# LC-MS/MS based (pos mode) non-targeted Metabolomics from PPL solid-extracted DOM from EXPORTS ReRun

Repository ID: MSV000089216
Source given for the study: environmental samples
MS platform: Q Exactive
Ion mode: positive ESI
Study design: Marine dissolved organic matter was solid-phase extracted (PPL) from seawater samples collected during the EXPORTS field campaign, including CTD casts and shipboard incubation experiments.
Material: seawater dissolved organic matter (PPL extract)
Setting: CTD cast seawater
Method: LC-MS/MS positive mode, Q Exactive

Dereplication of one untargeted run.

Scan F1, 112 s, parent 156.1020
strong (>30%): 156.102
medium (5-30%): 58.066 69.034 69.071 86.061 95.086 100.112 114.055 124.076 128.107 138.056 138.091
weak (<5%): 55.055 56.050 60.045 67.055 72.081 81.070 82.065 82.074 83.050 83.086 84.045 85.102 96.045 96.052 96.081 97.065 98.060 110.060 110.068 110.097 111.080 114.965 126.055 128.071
Ion formula C8H14NO2+; adduct and structure open. Confidence 0.99.
Assigned peaks: 55.055 = C4H7+; 56.050 = C3H6N+; 58.066 = C3H8N+; 60.045 = C2H6NO+; 67.055 = C5H7+; 69.034 = C4H5O+; 69.071 = C5H9+; 72.081 = C4H10N+; 81.070 = C6H9+; 82.065 = C5H8N+; 83.050 = C5H7O+; 83.086 = C6H11+; 84.045 = C4H6NO+; 85.102 = C6H13+; 86.061 = C4H8NO+; 95.086 = C7H11+; 96.045 = C5H6NO+; 96.081 = C6H10N+; 97.065 = C6H9O+; 98.060 = C5H8NO+; 100.112 = C6H14N+; 110.060 = C6H8NO+; 110.097 = C7H12N+; 111.080 = C7H11O+; 114.055 = C5H8NO2+; 124.076 = C7H10NO+; 126.055 = C6H8NO2+; 128.071 = C6H10NO2+; 128.107 = C7H14NO+; 138.091 = C8H12NO+; 156.102 = C8H14NO2+ precursor

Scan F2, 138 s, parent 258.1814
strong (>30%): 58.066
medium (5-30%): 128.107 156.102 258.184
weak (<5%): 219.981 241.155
Ion formula C12H24N3O3+; adduct and structure open. Confidence 0.99.
Assigned peaks: 58.066 = C3H8N+; 128.107 = C7H14NO+; 156.102 = C8H14NO2+; 241.155 = C12H21N2O3+; 258.184 = C12H24N3O3+ precursor
